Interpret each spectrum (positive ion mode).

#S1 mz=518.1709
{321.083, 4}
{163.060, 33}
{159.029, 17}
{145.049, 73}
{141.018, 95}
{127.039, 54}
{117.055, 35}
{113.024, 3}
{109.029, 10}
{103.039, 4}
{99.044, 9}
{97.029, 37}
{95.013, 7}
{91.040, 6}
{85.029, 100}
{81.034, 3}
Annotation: Likely formula C18H28O16 ([M+NH4]+, ion C18H32NO16+). Class: Organooxygen compounds. Retention 55 s.
Peaks: m/z 163.060 C6H11O5+ | m/z 159.029 C6H7O5+ | m/z 145.049 C6H9O4+ | m/z 141.018 C6H5O4+ | m/z 127.039 C6H7O3+ | m/z 117.055 C5H9O3+ | m/z 109.029 C6H5O2+ | m/z 99.044 C5H7O2+ | m/z 97.029 C5H5O2+ | m/z 95.013 C5H3O2+ | m/z 91.040 C3H7O3+ | m/z 85.029 C4H5O2+

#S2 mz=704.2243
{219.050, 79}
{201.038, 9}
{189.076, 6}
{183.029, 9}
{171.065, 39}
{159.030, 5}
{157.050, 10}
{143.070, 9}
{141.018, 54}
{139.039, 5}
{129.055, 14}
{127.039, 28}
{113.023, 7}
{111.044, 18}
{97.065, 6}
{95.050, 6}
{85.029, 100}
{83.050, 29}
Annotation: Likely formula C26H38O21 ([M+NH4]+, ion C26H42NO21+). Class: Organooxygen compounds. Retention 55 s.
Peaks: m/z 219.050 C8H11O7+ | m/z 189.076 C8H13O5+ | m/z 183.029 C8H7O5+ | m/z 171.065 C8H11O4+ | m/z 159.030 C6H7O5+ | m/z 157.050 C7H9O4+ | m/z 143.070 C7H11O3+ | m/z 141.018 C6H5O4+ | m/z 139.039 C7H7O3+ | m/z 129.055 C6H9O3+ | m/z 127.039 C6H7O3+ | m/z 113.023 C5H5O3+ | m/z 111.044 C6H7O2+ | m/z 97.065 C6H9O+ | m/z 95.050 C6H7O+ | m/z 85.029 C4H5O2+ | m/z 83.050 C5H7O+

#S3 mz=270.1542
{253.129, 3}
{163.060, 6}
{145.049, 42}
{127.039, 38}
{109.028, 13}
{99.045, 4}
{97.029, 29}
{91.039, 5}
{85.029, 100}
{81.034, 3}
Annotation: Likely formula C10H20O7 ([M+NH4]+, ion C10H24NO7+). Class: Organooxygen compounds. Retention 56 s.
Peaks: m/z 145.049 C6H9O4+ | m/z 127.039 C6H7O3+ | m/z 109.028 C6H5O2+ | m/z 99.045 C5H7O2+ | m/z 97.029 C5H5O2+ | m/z 91.039 C3H7O3+ | m/z 85.029 C4H5O2+

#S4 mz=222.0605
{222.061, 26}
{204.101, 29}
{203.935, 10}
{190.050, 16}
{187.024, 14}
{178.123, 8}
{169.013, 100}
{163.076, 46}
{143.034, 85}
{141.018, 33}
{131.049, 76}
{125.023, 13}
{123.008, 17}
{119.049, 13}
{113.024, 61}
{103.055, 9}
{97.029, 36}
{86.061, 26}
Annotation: Composition C7H12NO7+; not identified further. Retention 58 s.
Peaks: m/z 222.061 precursor | m/z 187.024 C7H7O6+ (loss of H2O + NH3) | m/z 169.013 C7H5O5+ (loss of 2 H2O + NH3) | m/z 143.034 C6H7O4+ (loss of CH5NO3) | m/z 141.018 C6H5O4+ (loss of CH7NO3) | m/z 125.023 C6H5O3+ (loss of CH7NO4) | m/z 113.024 C5H5O3+ | m/z 97.029 C5H5O2+

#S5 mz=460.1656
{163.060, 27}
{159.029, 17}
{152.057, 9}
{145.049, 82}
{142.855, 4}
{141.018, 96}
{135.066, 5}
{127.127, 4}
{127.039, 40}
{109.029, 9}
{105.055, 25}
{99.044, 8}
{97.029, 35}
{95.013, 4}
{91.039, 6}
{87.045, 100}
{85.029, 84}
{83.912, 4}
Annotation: Likely formula C16H26O14 ([M+NH4]+, ion C16H30NO14+). Retention 58 s.
Peaks: m/z 163.060 C6H11O5+ | m/z 159.029 C6H7O5+ | m/z 145.049 C6H9O4+ | m/z 141.018 C6H5O4+ | m/z 135.066 C5H11O4+ | m/z 127.039 C6H7O3+ | m/z 109.029 C6H5O2+ | m/z 105.055 C4H9O3+ | m/z 99.044 C5H7O2+ | m/z 97.029 C5H5O2+ | m/z 95.013 C5H3O2+ | m/z 91.039 C3H7O3+ | m/z 87.045 C4H7O2+ | m/z 85.029 C4H5O2+

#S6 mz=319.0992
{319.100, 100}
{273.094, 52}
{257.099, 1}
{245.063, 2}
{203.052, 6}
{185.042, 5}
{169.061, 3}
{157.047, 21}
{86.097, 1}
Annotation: Likely formula C11H20O9 ([M+Na]+, ion C11H20NaO9+). Retention 58 s.
Peaks: m/z 319.100 precursor | m/z 273.094 C10H18NaO7+ (loss of CH2O2) | m/z 245.063 C8H14NaO7+ (loss of C3H6O2) | m/z 203.052 C6H12NaO6+ | m/z 185.042 C6H10NaO5+ | m/z 157.047 C5H10NaO4+

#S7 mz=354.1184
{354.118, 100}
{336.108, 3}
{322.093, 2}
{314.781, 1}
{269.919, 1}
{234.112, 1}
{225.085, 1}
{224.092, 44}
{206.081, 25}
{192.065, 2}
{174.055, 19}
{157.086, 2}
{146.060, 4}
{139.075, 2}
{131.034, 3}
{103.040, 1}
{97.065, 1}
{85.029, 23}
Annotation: Composition C16H20NO8+; not identified further. Retention 60 s.
Peaks: m/z 354.118 precursor | m/z 336.108 C16H18NO7+ (loss of H2O) | m/z 322.093 C15H16NO7+ (loss of CH4O) | m/z 224.092 C11H14NO4+ | m/z 206.081 C11H12NO3+ | m/z 192.065 C10H10NO3+ | m/z 174.055 C10H8NO2+ | m/z 157.086 C8H13O3+ | m/z 146.060 C9H8NO+ | m/z 131.034 C5H7O4+ | m/z 85.029 C4H5O2+

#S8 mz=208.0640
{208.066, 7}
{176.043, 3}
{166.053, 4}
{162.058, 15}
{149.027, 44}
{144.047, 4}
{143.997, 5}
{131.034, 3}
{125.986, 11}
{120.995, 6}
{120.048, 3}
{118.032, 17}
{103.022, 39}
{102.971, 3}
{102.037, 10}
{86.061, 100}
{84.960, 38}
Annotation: Likely formula C7H13NO4S ([M+H]+, ion C7H14NO4S+). Class: Carboxylic acids and derivatives. Retention 60 s.
Peaks: m/z 208.066 precursor | m/z 162.058 C6H12NO2S+ (loss of CH2O2) | m/z 149.027 C5H9O3S+ (loss of C2H5NO) | m/z 144.047 C6H10NOS+ (loss of CH2O2 + H2O) | m/z 125.986 CH4NO4S+ (loss of C6H10) | m/z 120.995 C3H5O3S+ (loss of C4H9NO) | m/z 118.032 C4H8NOS+ (loss of C3H6O3) | m/z 103.022 C4H7OS+ | m/z 102.037 C4H8NS+ | m/z 86.061 C4H8NO+
Structure candidates for C7H13NO4S [M+H]+, most likely first: 17% CC(=O)NCCSCC(O)C(=O)O (in silico) | 4% S-(2-Hydroxyethyl)-N-acetyl-cysteine, CC(=O)NC(CSCCO)C(=O)O | 79% other

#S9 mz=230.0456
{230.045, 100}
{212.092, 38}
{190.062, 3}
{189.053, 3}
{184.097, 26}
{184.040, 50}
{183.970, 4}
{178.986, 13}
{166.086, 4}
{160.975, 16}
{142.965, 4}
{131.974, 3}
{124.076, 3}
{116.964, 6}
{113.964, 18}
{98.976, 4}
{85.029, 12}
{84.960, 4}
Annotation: Likely formula C7H13NO4S ([M+Na]+, ion C7H13NNaO4S+). Class: Carboxylic acids and derivatives. Another ion of the same compound would help confirm this. Retention 61 s.
Peaks: m/z 230.045 precursor | m/z 184.040 C6H11NNaO2S+ (loss of CH2O2) | m/z 124.076 C7H10NO+ | m/z 116.964 C3HO3S+ | m/z 113.964 C3NO2S+ | m/z 85.029 C4H5O2+

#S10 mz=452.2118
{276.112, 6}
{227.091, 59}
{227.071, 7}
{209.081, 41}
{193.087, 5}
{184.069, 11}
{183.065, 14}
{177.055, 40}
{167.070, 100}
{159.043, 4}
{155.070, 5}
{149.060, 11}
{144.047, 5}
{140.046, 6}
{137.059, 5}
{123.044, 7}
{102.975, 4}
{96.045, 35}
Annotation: Composition C19H34NO11+; not identified further. Retention 63 s.
Peaks: m/z 227.091 C11H15O5+ | m/z 227.071 C14H11O3+ | m/z 209.081 C11H13O4+ | m/z 193.087 C11H13O3+ | m/z 183.065 C9H11O4+ | m/z 177.055 C10H9O3+ | m/z 167.070 C9H11O3+ | m/z 155.070 C8H11O3+ | m/z 149.060 C9H9O2+ | m/z 137.059 C8H9O2+ | m/z 123.044 C7H7O2+

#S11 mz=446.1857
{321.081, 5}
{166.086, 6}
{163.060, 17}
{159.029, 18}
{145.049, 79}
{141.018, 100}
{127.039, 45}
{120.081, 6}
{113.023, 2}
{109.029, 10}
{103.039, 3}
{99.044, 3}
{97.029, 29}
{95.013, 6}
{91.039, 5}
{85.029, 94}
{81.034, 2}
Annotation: Likely formula C16H28O13 ([M+NH4]+, ion C16H32NO13+). Retention 66 s.
Peaks: m/z 166.086 C9H12NO2+ | m/z 163.060 C6H11O5+ | m/z 159.029 C6H7O5+ | m/z 145.049 C6H9O4+ | m/z 141.018 C6H5O4+ | m/z 127.039 C6H7O3+ | m/z 109.029 C6H5O2+ | m/z 97.029 C5H5O2+ | m/z 95.013 C5H3O2+ | m/z 91.039 C3H7O3+ | m/z 85.029 C4H5O2+

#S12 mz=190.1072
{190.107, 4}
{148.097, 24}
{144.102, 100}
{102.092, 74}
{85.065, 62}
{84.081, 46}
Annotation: Composition C8H16NO4+; not identified further. Retention 67 s.
Peaks: m/z 190.107 precursor | m/z 148.097 C6H14NO3+ (loss of C2H2O) | m/z 144.102 C7H14NO2+ (loss of CH2O2) | m/z 102.092 C5H12NO+ (loss of C3H4O3) | m/z 85.065 C5H9O+ | m/z 84.081 C5H10N+

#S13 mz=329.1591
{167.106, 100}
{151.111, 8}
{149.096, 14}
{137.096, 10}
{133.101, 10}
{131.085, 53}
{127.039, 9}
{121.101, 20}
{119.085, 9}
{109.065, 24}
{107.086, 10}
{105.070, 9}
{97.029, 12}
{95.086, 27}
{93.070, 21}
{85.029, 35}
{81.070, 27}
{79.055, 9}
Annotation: Composition C16H25O7+; not identified further. Retention 69 s.
Peaks: m/z 167.106 C10H15O2+ | m/z 151.111 C10H15O+ | m/z 149.096 C10H13O+ | m/z 137.096 C9H13O+ | m/z 133.101 C10H13+ | m/z 131.085 C10H11+ | m/z 127.039 C6H7O3+ | m/z 121.101 C9H13+ | m/z 119.085 C9H11+ | m/z 109.065 C7H9O+ | m/z 107.086 C8H11+ | m/z 105.070 C8H9+ | m/z 97.029 C5H5O2+ | m/z 95.086 C7H11+ | m/z 93.070 C7H9+ | m/z 85.029 C4H5O2+ | m/z 81.070 C6H9+ | m/z 79.055 C6H7+

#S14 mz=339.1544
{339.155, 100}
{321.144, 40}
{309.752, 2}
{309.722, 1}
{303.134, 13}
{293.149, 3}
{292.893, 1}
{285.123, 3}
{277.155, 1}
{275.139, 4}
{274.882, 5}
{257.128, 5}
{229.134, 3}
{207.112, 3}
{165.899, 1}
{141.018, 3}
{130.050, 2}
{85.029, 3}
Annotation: Likely formula C16H22N2O6 ([M+H]+, ion C16H23N2O6+). Retention 70 s.
Peaks: m/z 339.155 precursor | m/z 321.144 C16H21N2O5+ (loss of H2O) | m/z 303.134 C16H19N2O4+ (loss of 2 H2O) | m/z 285.123 C16H17N2O3+ (loss of 3 H2O) | m/z 275.139 C15H19N2O3+ (loss of CH2O2 + H2O) | m/z 257.128 C15H17N2O2+ (loss of CH6O4) | m/z 229.134 C14H17N2O+ | m/z 207.112 C11H15N2O2+ | m/z 141.018 C6H5O4+ | m/z 130.050 C5H8NO3+ | m/z 85.029 C4H5O2+

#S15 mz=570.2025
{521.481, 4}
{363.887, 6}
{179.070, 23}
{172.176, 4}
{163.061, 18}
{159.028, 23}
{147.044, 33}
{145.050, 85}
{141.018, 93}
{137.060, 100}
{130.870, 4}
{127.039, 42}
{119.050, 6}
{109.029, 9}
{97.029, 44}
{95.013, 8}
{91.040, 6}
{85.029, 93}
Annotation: Likely formula C22H32O16 ([M+NH4]+, ion C22H36NO16+). Retention 73 s.
Peaks: m/z 179.070 C10H11O3+ | m/z 163.061 C6H11O5+ | m/z 159.028 C6H7O5+ | m/z 147.044 C9H7O2+ | m/z 145.050 C6H9O4+ | m/z 141.018 C6H5O4+ | m/z 137.060 C8H9O2+ | m/z 127.039 C6H7O3+ | m/z 119.050 C8H7O+ | m/z 109.029 C6H5O2+ | m/z 97.029 C5H5O2+ | m/z 95.013 C5H3O2+ | m/z 91.040 C3H7O3+ | m/z 85.029 C4H5O2+

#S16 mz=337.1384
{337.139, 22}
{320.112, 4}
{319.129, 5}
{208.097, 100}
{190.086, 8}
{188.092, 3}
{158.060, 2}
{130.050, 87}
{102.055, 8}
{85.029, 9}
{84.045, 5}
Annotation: Best ion formula, uncertain: C16H21N2O6+. Class: Carboxylic acids and derivatives. Retention 74 s.
Peaks: m/z 337.139 precursor | m/z 319.129 C16H19N2O5+ (loss of H2O) | m/z 208.097 C11H14NO3+ | m/z 190.086 C11H12NO2+ | m/z 130.050 C5H8NO3+ | m/z 102.055 C4H8NO2+ | m/z 85.029 C4H5O2+ | m/z 84.045 C4H6NO+

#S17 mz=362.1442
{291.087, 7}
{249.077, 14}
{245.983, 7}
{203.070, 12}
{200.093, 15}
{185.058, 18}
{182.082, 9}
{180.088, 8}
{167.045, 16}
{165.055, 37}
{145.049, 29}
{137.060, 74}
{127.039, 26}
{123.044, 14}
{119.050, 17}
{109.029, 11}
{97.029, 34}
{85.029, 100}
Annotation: Likely formula C15H20O9 ([M+NH4]+, ion C15H24NO9+). Retention 78 s.
Peaks: m/z 291.087 C15H15O6+ (loss of H9NO3) | m/z 203.070 C12H11O3+ | m/z 200.093 C9H14NO4+ | m/z 182.082 C9H12NO3+ | m/z 180.088 C6H14NO5+ | m/z 165.055 C9H9O3+ | m/z 145.049 C6H9O4+ | m/z 137.060 C8H9O2+ | m/z 127.039 C6H7O3+ | m/z 123.044 C7H7O2+ | m/z 119.050 C8H7O+ | m/z 109.029 C6H5O2+ | m/z 97.029 C5H5O2+ | m/z 85.029 C4H5O2+

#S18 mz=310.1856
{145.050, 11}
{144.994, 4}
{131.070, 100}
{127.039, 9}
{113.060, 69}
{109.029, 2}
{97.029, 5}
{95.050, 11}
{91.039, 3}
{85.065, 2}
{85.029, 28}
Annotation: C13H28NO7+ fits the precursor and fragments; [M+NH4]+ of C13H24O7. Structure not assigned. Retention 81 s.
Peaks: m/z 145.050 C6H9O4+ | m/z 131.070 C6H11O3+ | m/z 127.039 C6H7O3+ | m/z 113.060 C6H9O2+ | m/z 97.029 C5H5O2+ | m/z 95.050 C6H7O+ | m/z 85.029 C4H5O2+

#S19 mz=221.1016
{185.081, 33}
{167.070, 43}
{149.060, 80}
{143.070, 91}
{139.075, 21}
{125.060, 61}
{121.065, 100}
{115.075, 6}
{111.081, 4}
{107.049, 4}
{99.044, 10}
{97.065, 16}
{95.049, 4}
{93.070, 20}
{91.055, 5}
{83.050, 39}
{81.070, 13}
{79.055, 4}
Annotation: Likely formula C9H16O6 ([M+H]+, ion C9H17O6+). Retention 82 s.
Peaks: m/z 185.081 C9H13O4+ (loss of 2 H2O) | m/z 167.070 C9H11O3+ (loss of 3 H2O) | m/z 149.060 C9H9O2+ (loss of H8O4) | m/z 143.070 C7H11O3+ (loss of C2H6O3) | m/z 139.075 C8H11O2+ (loss of CH6O4) | m/z 125.060 C7H9O2+ (loss of C2H8O4) | m/z 121.065 C8H9O+ | m/z 115.075 C6H11O2+ | m/z 111.081 C7H11O+ | m/z 107.049 C7H7O+ | m/z 99.044 C5H7O2+ | m/z 97.065 C6H9O+ | m/z 95.049 C6H7O+ | m/z 93.070 C7H9+ | m/z 91.055 C7H7+ | m/z 83.050 C5H7O+ | m/z 81.070 C6H9+
Structure candidates for C9H16O6 [M+H]+, most likely first: 19% 3,7-dihydroxynonanedioic acid, O=C(O)CC(O)CCCC(O)CC(=O)O | 17% 3,5-dihydroxynonanedioic acid, O=C(O)CCCC(O)CC(O)CC(=O)O | 64% other

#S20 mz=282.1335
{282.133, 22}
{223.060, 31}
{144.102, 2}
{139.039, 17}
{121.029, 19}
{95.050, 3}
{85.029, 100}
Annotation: Composition C14H20NO5+; not identified further. Class: Benzene and substituted derivatives. Retention 87 s.
Peaks: m/z 282.133 precursor | m/z 223.060 C11H11O5+ (loss of C3H9N) | m/z 139.039 C7H7O3+ | m/z 121.029 C7H5O2+ | m/z 85.029 C4H5O2+

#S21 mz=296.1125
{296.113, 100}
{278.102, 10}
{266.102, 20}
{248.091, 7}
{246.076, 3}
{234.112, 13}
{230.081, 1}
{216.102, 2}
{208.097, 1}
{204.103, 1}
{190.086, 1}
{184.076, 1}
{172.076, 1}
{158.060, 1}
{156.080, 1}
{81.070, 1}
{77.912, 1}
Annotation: Likely formula C14H17NO6 ([M+H]+, ion C14H18NO6+). Retention 89 s.
Peaks: m/z 296.113 precursor | m/z 278.102 C14H16NO5+ (loss of H2O) | m/z 266.102 C13H16NO5+ (loss of CH2O) | m/z 248.091 C13H14NO4+ (loss of CH4O2) | m/z 246.076 C13H12NO4+ (loss of CH6O2) | m/z 234.112 C13H16NO3+ (loss of CH2O3) | m/z 230.081 C13H12NO3+ (loss of CH6O3) | m/z 216.102 C13H14NO2+ (loss of CH4O4) | m/z 208.097 C11H14NO3+ (loss of C3H4O3) | m/z 190.086 C11H12NO2+ | m/z 184.076 C12H10NO+ | m/z 81.070 C6H9+

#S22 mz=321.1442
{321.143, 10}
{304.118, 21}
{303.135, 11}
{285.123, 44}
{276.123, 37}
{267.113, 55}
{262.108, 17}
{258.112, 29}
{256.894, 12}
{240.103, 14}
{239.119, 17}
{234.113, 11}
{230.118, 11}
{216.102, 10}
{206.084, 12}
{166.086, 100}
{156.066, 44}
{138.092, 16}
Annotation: Composition C16H21N2O5+; not identified further. Retention 112 s.
Peaks: m/z 321.143 precursor | m/z 304.118 C16H18NO5+ (loss of NH3) | m/z 303.135 C16H19N2O4+ (loss of H2O) | m/z 285.123 C16H17N2O3+ (loss of 2 H2O) | m/z 276.123 C15H18NO4+ (loss of CH3NO) | m/z 267.113 C16H15N2O2+ (loss of 3 H2O) | m/z 262.108 C14H16NO4+ (loss of C2H5NO) | m/z 258.112 C15H16NO3+ (loss of CH5NO2) | m/z 240.103 C15H14NO2+ (loss of CH7NO3) | m/z 239.119 C15H15N2O+ (loss of CH6O4) | m/z 234.113 C13H16NO3+ (loss of C3H5NO2) | m/z 230.118 C14H16NO2+ (loss of C2H5NO3) | m/z 216.102 C13H14NO2+ | m/z 206.084 C14H10N2+• | m/z 166.086 C9H12NO2+ | m/z 156.066 C7H10NO3+ | m/z 138.092 C8H12NO+

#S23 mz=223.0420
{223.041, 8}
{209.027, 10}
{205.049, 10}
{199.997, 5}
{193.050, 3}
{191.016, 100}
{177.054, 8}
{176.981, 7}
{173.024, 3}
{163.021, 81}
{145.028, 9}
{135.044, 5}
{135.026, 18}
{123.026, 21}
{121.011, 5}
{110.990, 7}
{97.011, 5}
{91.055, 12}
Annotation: Composition C11H11O3S+; not identified further. Retention 118 s.
Peaks: m/z 223.041 precursor | m/z 209.027 C10H9O3S+ (loss of CH2) | m/z 191.016 C10H7O2S+ (loss of CH4O) | m/z 177.054 C10H9O3+ (loss of CH2S) | m/z 163.021 C9H7OS+ (loss of C2H4O2) | m/z 145.028 C9H5O2+ (loss of C2H6OS) | m/z 135.044 C8H7O2+ (loss of C3H4OS) | m/z 135.026 C8H7S+ (loss of C3H4O3) | m/z 123.026 C7H7S+ | m/z 121.011 C7H5S+ | m/z 110.990 C5H3OS+ | m/z 97.011 C5H5S+ | m/z 91.055 C7H7+

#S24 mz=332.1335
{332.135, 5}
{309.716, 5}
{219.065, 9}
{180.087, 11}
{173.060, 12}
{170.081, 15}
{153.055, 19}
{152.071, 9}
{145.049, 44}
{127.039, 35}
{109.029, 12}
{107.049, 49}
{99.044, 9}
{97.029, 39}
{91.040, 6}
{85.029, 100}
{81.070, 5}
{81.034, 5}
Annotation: Likely formula C14H18O8 ([M+NH4]+, ion C14H22NO8+). Class: Organooxygen compounds. Retention 122 s.
Peaks: m/z 332.135 precursor | m/z 219.065 C12H11O4+ | m/z 180.087 C6H14NO5+ | m/z 173.060 C11H9O2+ | m/z 170.081 C8H12NO3+ | m/z 153.055 C8H9O3+ | m/z 152.071 C8H10NO2+ | m/z 145.049 C6H9O4+ | m/z 127.039 C6H7O3+ | m/z 109.029 C6H5O2+ | m/z 107.049 C7H7O+ | m/z 99.044 C5H7O2+ | m/z 97.029 C5H5O2+ | m/z 91.040 C3H7O3+ | m/z 85.029 C4H5O2+ | m/z 81.070 C6H9+ | m/z 81.034 C5H5O+
Structure candidates for C14H18O8 [M+NH4]+, most likely first: 14% O=C(O)Cc1ccc(OC2OC(CO)C(O)C(O)C2O)cc1 | 3% 2-Hydroxyphenylacetic acid O-b-glucoside, O=C(O)Cc1ccccc1OC1OC(CO)C(O)C(O)C1O | 83% other

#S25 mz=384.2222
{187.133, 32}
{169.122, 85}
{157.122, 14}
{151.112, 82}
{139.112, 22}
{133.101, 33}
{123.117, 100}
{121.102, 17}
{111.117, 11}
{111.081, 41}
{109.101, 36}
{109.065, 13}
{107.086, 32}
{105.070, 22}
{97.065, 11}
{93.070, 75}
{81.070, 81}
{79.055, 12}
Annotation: Likely formula C16H30O9 ([M+NH4]+, ion C16H34NO9+). Retention 128 s.
Peaks: m/z 187.133 C10H19O3+ | m/z 169.122 C10H17O2+ | m/z 157.122 C9H17O2+ | m/z 151.112 C10H15O+ | m/z 139.112 C9H15O+ | m/z 133.101 C10H13+ | m/z 123.117 C9H15+ | m/z 121.102 C9H13+ | m/z 111.117 C8H15+ | m/z 111.081 C7H11O+ | m/z 109.101 C8H13+ | m/z 109.065 C7H9O+ | m/z 107.086 C8H11+ | m/z 105.070 C8H9+ | m/z 97.065 C6H9O+ | m/z 93.070 C7H9+ | m/z 81.070 C6H9+ | m/z 79.055 C6H7+

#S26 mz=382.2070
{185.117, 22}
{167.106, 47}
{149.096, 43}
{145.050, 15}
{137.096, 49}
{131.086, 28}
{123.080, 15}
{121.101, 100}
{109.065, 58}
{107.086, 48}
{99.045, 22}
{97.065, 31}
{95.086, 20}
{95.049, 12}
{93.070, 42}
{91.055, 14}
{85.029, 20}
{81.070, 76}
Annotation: Likely formula C16H28O9 ([M+NH4]+, ion C16H32NO9+). Retention 128 s.
Peaks: m/z 185.117 C10H17O3+ | m/z 167.106 C10H15O2+ | m/z 149.096 C10H13O+ | m/z 145.050 C6H9O4+ | m/z 137.096 C9H13O+ | m/z 131.086 C10H11+ | m/z 123.080 C8H11O+ | m/z 121.101 C9H13+ | m/z 109.065 C7H9O+ | m/z 107.086 C8H11+ | m/z 99.045 C5H7O2+ | m/z 97.065 C6H9O+ | m/z 95.086 C7H11+ | m/z 95.049 C6H7O+ | m/z 93.070 C7H9+ | m/z 91.055 C7H7+ | m/z 85.029 C4H5O2+ | m/z 81.070 C6H9+

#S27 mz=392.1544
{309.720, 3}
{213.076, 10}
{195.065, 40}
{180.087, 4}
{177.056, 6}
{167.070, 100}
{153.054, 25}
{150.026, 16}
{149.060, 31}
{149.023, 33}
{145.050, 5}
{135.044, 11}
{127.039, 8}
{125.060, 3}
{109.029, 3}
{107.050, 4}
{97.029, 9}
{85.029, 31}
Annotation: Likely formula C16H22O10 ([M+NH4]+, ion C16H26NO10+). Retention 133 s.
Peaks: m/z 213.076 C10H13O5+ | m/z 195.065 C10H11O4+ | m/z 177.056 C10H9O3+ | m/z 167.070 C9H11O3+ | m/z 153.054 C8H9O3+ | m/z 149.060 C9H9O2+ | m/z 149.023 C8H5O3+ | m/z 145.050 C6H9O4+ | m/z 135.044 C8H7O2+ | m/z 127.039 C6H7O3+ | m/z 107.050 C7H7O+ | m/z 97.029 C5H5O2+ | m/z 85.029 C4H5O2+

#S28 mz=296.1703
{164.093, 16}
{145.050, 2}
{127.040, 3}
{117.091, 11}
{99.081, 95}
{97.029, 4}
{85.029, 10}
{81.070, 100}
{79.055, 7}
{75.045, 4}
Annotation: Likely formula C12H22O7 ([M+NH4]+, ion C12H26NO7+). Retention 140 s.
Peaks: m/z 164.093 C6H14NO4+ | m/z 117.091 C6H13O2+ | m/z 99.081 C6H11O+ | m/z 85.029 C4H5O2+ | m/z 81.070 C6H9+ | m/z 79.055 C6H7+

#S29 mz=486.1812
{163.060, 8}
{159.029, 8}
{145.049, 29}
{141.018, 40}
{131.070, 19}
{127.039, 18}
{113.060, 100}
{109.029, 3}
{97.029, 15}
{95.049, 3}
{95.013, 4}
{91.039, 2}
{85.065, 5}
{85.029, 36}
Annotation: Likely formula C18H28O14 ([M+NH4]+, ion C18H32NO14+). Retention 142 s.
Peaks: m/z 163.060 C6H11O5+ | m/z 159.029 C6H7O5+ | m/z 145.049 C6H9O4+ | m/z 141.018 C6H5O4+ | m/z 131.070 C6H11O3+ | m/z 127.039 C6H7O3+ | m/z 113.060 C6H9O2+ | m/z 97.029 C5H5O2+ | m/z 85.065 C5H9O+ | m/z 85.029 C4H5O2+

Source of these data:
Source: Stachytarpheta cayennensis
Acquired on: Q Exactive
Latitude and longitude as deposited: 21.62 N, 158.01 W
Extract: methanol-water (4:1)
Material: plant
Method: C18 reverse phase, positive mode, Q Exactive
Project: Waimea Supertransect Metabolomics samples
